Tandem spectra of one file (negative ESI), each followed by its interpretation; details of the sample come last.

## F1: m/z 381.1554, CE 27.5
59.014 406 C2H3O2-
71.014 169 C3H3O2-
85.029 31
89.024 182 C3H5O3-
101.024 92 C4H5O3-
113.024 53 C5H5O3-
119.035 73 C4H7O4-
185.061 102 C12H9O2-
201.092 999 C13H13O2-
202.096 60
381.155 171 C19H25O8- precursor
What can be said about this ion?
Ion C19H25O8-, likely [M-H]- of C19H26O8; structure open. (p = 0.99).
Candidates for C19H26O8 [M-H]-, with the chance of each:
CC(=O)c1ccc(O)c(C=CC(C)(C)OC2OC(CO)C(O)C(O)C2O)c1 (in silico), p=0.18
Cc1cc2c(cc1CCOC1OC(CO)C(O)C(O)C1O)C(=O)C(C)C2O, p=0.09
none of these, p=0.73

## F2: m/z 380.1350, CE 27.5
59.014 999 C2H3O2-
61.988 622
71.014 171 C3H3O2-
73.029 739 C3H5O2-
85.029 160 C4H5O2-
93.035 203 C6H5O-
113.025 176 C5H5O3-
129.092 363 C7H13O2-
130.095 282
164.048 181 C9H8O3-•
173.045 344 C7H9O5-
207.103 713 C12H15O3-
218.965 206
219.102 462 C13H15O3-
Best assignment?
Best ion formula, uncertain: C18H22NO8-. (p = 0.64).

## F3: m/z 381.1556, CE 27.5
59.014 85 C2H3O2-
93.035 50 C6H5O-
121.030 999 C7H5O2-
122.037 37
134.038 46
150.032 34
161.061 67 C10H9O2-
176.084 971 C11H12O2-•
177.092 859 C11H13O2-
178.095 46
219.103 44 C13H15O3-
Best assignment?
Ion C19H25O8-, likely [M-H]- of C19H26O8; structure open. Class: Organooxygen compounds. (p = 0.98).

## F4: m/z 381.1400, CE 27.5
59.014 538 C2H3O2-
71.014 439 C3H3O2-
73.029 119 C3H5O2-
83.014 50 C4H3O2-
85.029 163 C4H5O2-
89.024 225 C3H5O3-
101.024 427 C4H5O3-
105.056 75 C4H9O3-
113.024 267 C5H5O3-
119.035 93 C4H7O4-
143.035 39
161.046 319 C6H9O5-
267.108 999 C10H19O8-
268.112 63
What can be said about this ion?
Composition C15H25O11-; not identified further. (p = 1.00).

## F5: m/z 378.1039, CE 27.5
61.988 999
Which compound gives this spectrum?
Formula only (level 4): ion C14H20NO11-; adduct uncertain.

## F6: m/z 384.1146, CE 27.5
59.014 165 C2H3O2-
61.988 999
116.928 34
149.025 43 C8H5O3-
164.048 37
208.038 45
223.061 110 C11H11O5-
Best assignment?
Formula only (level 4): ion C13H22NO12-; adduct uncertain.

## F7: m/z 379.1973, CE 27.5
59.014 999 C2H3O2-
71.014 132 C3H3O2-
73.029 39
75.009 54 C2H3O3-
85.030 57 C4H5O2-
89.024 65 C3H5O3-
101.025 118 C4H5O3-
113.025 62 C5H5O3-
161.046 42 C6H9O5-
201.113 32
209.118 55
361.186 54 C17H29O8-
379.197 733 C17H31O9- precursor
What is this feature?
Ion C17H31O9-, likely [M-H]- of C17H32O9; structure open. (p = 0.85).
Candidates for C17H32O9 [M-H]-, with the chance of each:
CC(CCCCCCC(O)CC(=O)O)OC1OC(CO)C(O)C(O)C1O (in silico), p=0.06
O=C(O)CC(O)CCCCCCCCOC1OC(CO)C(O)C(O)C1O (in silico), p=0.04
none of these, p=0.90

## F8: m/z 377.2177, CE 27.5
59.014 42 C2H3O2-
73.030 23 C3H5O2-
83.050 44 C5H7O-
85.066 32 C5H9O-
113.024 24 C5H5O3-
125.097 22 C8H13O-
127.077 25 C7H11O2-
171.103 60 C9H15O3-
201.113 124 C10H17O4-
315.217 25 C17H31O5-
341.108 29
341.197 31 C18H29O6-
359.207 88 C18H31O7-
377.218 999 C18H33O8- precursor
What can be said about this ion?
Composition C18H33O8-; not identified further. (p = 1.00).

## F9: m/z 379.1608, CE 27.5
59.014 906 C2H3O2-
69.035 133 C4H5O-
71.014 545 C3H3O2-
73.029 186 C3H5O2-
83.014 93 C4H3O2-
85.029 250 C4H5O2-
89.024 238 C3H5O3-
99.009 72 C4H3O3-
101.024 545 C4H5O3-
113.024 891 C5H5O3-
161.046 366 C6H9O5-
209.118 73 C12H17O3-
265.129 999 C11H21O7-
266.132 62
Best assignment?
Composition C16H27O10-; not identified further. (p = 1.00).

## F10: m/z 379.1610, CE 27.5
59.014 826 C2H3O2-
71.014 724 C3H3O2-
73.029 282 C3H5O2-
85.029 285 C4H5O2-
89.024 353 C3H5O3-
99.009 113 C4H3O3-
101.024 481 C4H5O3-
113.025 362 C5H5O3-
119.035 104 C4H7O4-
135.045 253 C8H7O2-
161.046 341 C6H9O5-
247.119 489 C11H19O6-
265.093 239 C10H17O8-
379.161 999 C16H27O10- precursor
What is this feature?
Formula only (level 4): C16H28O10, [M-H]-.

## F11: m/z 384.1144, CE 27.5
59.014 777 C2H3O2-
71.014 422 C3H3O2-
89.024 643 C3H5O3-
101.024 198 C4H5O3-
113.024 235 C5H5O3-
119.035 223 C4H7O4-
136.017 95
151.040 199 C8H7O3-
173.045 236 C7H9O5-
179.056 243 C6H11O6-
191.056 101 C7H11O6-
211.061 184 C10H11O5-
341.109 999 C12H21O11-
342.112 83
What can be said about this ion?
Best ion formula, uncertain: C13H22NO12-. (p = 0.81).

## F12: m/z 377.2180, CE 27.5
59.014 45 C2H3O2-
71.014 22 C3H3O2-
73.029 21 C3H5O2-
83.050 44 C5H7O-
85.066 31 C5H9O-
125.097 32 C8H13O-
127.113 23 C8H15O-
171.103 49 C9H15O3-
201.113 127 C10H17O4-
315.217 25 C17H31O5-
341.109 27
341.196 43 C18H29O6-
359.207 85 C18H31O7-
377.218 999 C18H33O8- precursor
What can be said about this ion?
Ion C18H33O8-, likely [M-H]- of C18H34O8; structure open. (p = 1.00).
Candidates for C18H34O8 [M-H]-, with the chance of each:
O=C(O)CCCCCCCC(O)C(O)CC(O)C(O)CCCCC(=O)O (in silico), p=0.11
none of these, p=0.89

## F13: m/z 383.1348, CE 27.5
61.988 98
91.055 52 C7H7-
95.050 65 C6H7O-
97.066 194 C6H9O-
109.066 53 C7H9O-
112.017 101 C5H4O3-•
125.061 140 C7H9O2-
135.045 68 C8H7O2-
138.032 165 C7H6O3-•
153.056 999 C8H9O3-
197.045 231 C9H9O5-
221.118 102 C13H17O3-
339.145 541 C17H23O7-
383.135 316 C18H23O9- precursor
What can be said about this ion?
Ion C18H23O9-, likely [M-H]- of C18H24O9; structure open. (p = 0.97).

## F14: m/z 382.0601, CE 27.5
59.014 54 C2H3O2-
121.030 46 C7H5O2-
151.028 306 C7H5NO3-•
183.018 45
270.077 141 C15H12NO4-
302.103 999 C16H16NO5-
303.107 85
382.060 133 C16H16NO8S- precursor
Best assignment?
Formula C16H17NO8S ([M-H]-), rings plus double bonds: 9. No structure assigned.

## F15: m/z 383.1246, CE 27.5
100.004 790 C3H2NO3-
116.051 278 C8H6N-
121.030 191 C7H5O2-
123.009 197
138.032 383 C7H6O3-•
142.066 433 C10H8N-
153.056 458 C8H9O3-
179.022 313 C8H5NO4-•
180.030 250 C8H6NO4-
186.056 317 C11H8NO2-
194.046 895 C9H8NO4-
203.083 234 C11H11N2O2-
229.062 898 C12H9N2O3-
383.124 999 C20H19N2O6- precursor
Best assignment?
Ion C20H19N2O6-, likely [M-H]- of C20H20N2O6; structure open. Class: Benzene and substituted derivatives. (p = 1.00).
Candidates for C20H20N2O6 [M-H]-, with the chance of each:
COc1cc(C(=O)NC(Cc2c[nH]c3ccccc23)C(=O)O)cc(OC)c1O (in silico), p=0.23
none of these, p=0.77

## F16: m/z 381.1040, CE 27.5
59.014 847 C2H3O2-
71.014 455 C3H3O2-
73.029 94 C3H5O2-
85.029 122 C4H5O2-
87.009 266 C3H3O3-
89.024 361 C3H5O3-
101.024 349 C4H5O3-
113.024 212 C5H5O3-
119.035 141 C4H7O4-
161.046 118 C6H9O5-
167.034 118 C8H7O4-
267.072 999 C9H15O9-
267.108 384 C10H19O8-
337.024 124
Which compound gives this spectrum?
Composition C14H21O12-; not identified further. (p = 1.00).

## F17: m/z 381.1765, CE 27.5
59.014 999 C2H3O2-
71.014 54 C3H3O2-
89.024 48 C3H5O3-
101.024 32
201.092 229 C13H13O2-
What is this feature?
Composition C16H29O10-; not identified further. (p = 0.99).

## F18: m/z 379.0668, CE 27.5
59.014 154 C2H3O2-
60.993 157 CHO3-
71.014 110 C3H3O2-
85.029 68 C4H5O2-
88.988 999 C2HO4-
89.024 125 C3H5O3-
101.024 60 C4H5O3-
109.030 38
113.025 193 C5H5O3-
114.028 45
161.045 36
179.056 41
265.127 37
289.072 170 C15H13O6-
What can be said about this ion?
Best ion formula, uncertain: C17H15O10-. (p = 0.85).

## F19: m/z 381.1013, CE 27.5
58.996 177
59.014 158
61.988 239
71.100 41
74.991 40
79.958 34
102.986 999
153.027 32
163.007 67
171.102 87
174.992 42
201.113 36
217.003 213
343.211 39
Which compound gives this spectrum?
Not annotated.

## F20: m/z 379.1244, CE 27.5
59.014 999 C2H3O2-
71.014 394 C3H3O2-
73.030 46 C3H5O2-
85.029 110 C4H5O2-
88.988 58 C2HO4-
89.024 545 C3H5O3-
101.024 306 C4H5O3-
103.040 49 C4H7O3-
113.024 287 C5H5O3-
119.035 271 C4H7O4-
174.056 69
179.056 53 C6H11O6-
191.056 51 C7H11O6-
265.093 971 C10H17O8-
Best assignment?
Best ion formula, uncertain: C15H23O11-. (p = 0.88).

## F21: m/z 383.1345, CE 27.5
59.014 242 C2H3O2-
69.035 160 C4H5O-
71.014 350 C3H3O2-
73.029 169 C3H5O2-
83.014 61 C4H3O2-
85.029 184 C4H5O2-
99.009 42 C4H3O3-
101.024 308 C4H5O3-
113.024 999 C5H5O3-
159.030 46 C6H7O5-
161.045 356 C6H9O5-
269.103 455 C13H17O6-
270.107 33
Annotation?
Best ion formula, uncertain: C18H23O9-. (p = 0.81).

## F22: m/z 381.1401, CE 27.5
59.014 393 C2H3O2-
71.014 338 C3H3O2-
73.029 104 C3H5O2-
83.014 50 C4H3O2-
85.030 142 C4H5O2-
89.025 156 C3H5O3-
101.024 311 C4H5O3-
105.056 56 C4H9O3-
113.025 203 C5H5O3-
119.035 82 C4H7O4-
161.046 211 C6H9O5-
219.078 50
267.108 999 C10H19O8-
268.112 61
Identity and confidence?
Composition C15H25O11-; not identified further. (p = 1.00).

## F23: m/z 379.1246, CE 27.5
59.014 999 C2H3O2-
61.988 338
71.014 449 C3H3O2-
75.009 131 C2H3O3-
85.029 282 C4H5O2-
89.024 418 C3H5O3-
101.025 260 C4H5O3-
113.025 384 C5H5O3-
119.035 169 C4H7O4-
129.056 660 C6H9O3-
135.045 216 C8H7O2-
249.061 245 C9H13O8-
265.093 277 C10H17O8-
379.123 839 C15H23O11- precursor
Best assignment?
Composition C15H23O11-; not identified further. (p = 1.00).

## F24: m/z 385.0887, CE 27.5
61.988 999
88.040 53 C3H6NO2-
96.960 42
119.050 64 C8H7O-
132.045 50 C8H6NO-
160.040 648 C9H6NO2-
163.040 158 C9H7O3-
322.093 339
Identity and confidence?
Precursor ion composition C15H17N2O10-; no structure assigned.

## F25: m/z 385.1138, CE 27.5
59.014 76 C2H3O2-
71.014 68 C3H3O2-
85.029 72 C4H5O2-
91.055 39
113.024 77 C5H5O3-
121.030 999 C7H5O2-
122.033 38
263.077 260 C10H15O8-
267.072 84 C9H15O9-
385.114 234 C17H21O10- precursor
Identity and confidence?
Composition C17H21O10-; not identified further. Class: Organooxygen compounds. (p = 1.00).

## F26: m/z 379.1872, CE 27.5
59.014 999 C2H3O2-
61.988 343
89.024 356 C3H5O3-
334.168 459
341.107 595
Identity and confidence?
Composition C19H27N2O6-; not identified further. (p = 0.94).

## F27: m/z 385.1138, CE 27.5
59.014 200 C2H3O2-
93.034 64 C6H5O-
111.045 50 C6H7O2-
134.038 67
136.017 498 C7H4O3-•
151.040 999 C8H7O3-
152.044 44
155.035 46 C7H7O4-
173.045 243 C7H9O5-
191.056 45 C7H11O6-
211.061 745 C10H11O5-
212.064 31
385.114 39 C17H21O10- precursor
Which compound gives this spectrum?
Composition C17H21O10-; not identified further. Class: Organooxygen compounds. (p = 1.00).

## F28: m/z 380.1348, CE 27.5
59.014 999 C2H3O2-
61.988 135
71.014 119 C3H3O2-
73.029 92 C3H5O2-
89.025 93 C3H5O3-
93.034 83 C6H5O-
113.024 242 C5H5O3-
150.075 82
What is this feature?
Best ion formula, uncertain: C18H22NO8-. (p = 0.52).

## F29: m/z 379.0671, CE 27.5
59.014 115 C2H3O2-
60.993 142 CHO3-
71.014 43 C3H3O2-
88.988 999 C2HO4-
89.024 64 C3H5O3-
109.030 36
125.025 37
265.093 75
289.072 148 C15H13O6-
Which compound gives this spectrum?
Level 4: C17H16O10 | [M-H]-.

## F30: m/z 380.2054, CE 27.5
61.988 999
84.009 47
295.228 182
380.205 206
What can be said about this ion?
No confident match or formula.

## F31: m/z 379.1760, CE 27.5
59.014 35 C2H3O2-
61.988 43
115.076 427 C6H11O2-
215.144 50 C15H19O-
239.144 36 C17H19O-
243.139 271 C16H19O2-
245.191 54 C17H25O-
255.175 354 C18H23O-
256.179 39
271.170 62 C18H23O2-
273.186 100 C18H25O2-
317.175 239 C19H25O4-
361.165 198 C20H25O6-
379.176 999 C20H27O7- precursor
What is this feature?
Composition C20H27O7-; not identified further. (p = 1.00).

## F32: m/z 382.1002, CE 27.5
59.014 35
71.014 86 C3H3O2-
115.004 149 C4H3O4-
134.047 999 C5H4N5- deprotonated adenine
162.078 93 C7H8N5-
206.068 326 C8H8N5O2-
250.058 35 C9H8N5O4-
266.089 51 C10H12N5O4-
382.100 305 C14H16N5O8- precursor
Best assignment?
S-N6-succinyladenosine, C14H17N5O8, [M-H]-, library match (level 2). SMILES O=C(O)CC(Nc1ncnc2c1ncn2C1OC(CO)C(O)C1O)C(=O)O. Class: Nucleosides, nucleotides, and analogues / Purine nucleosides. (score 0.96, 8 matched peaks).

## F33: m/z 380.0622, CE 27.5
59.014 126 C2H3O2-
61.988 999
125.024 106 C6H5O3-
152.012 45
217.004 42
289.071 99 C15H13O6-
317.067 188
342.111 41
Which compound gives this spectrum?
The ion is best explained as C16H14NO10-.

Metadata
Organism listed for the study: Stemona japonica
Acquired on: Q Exactive
Title: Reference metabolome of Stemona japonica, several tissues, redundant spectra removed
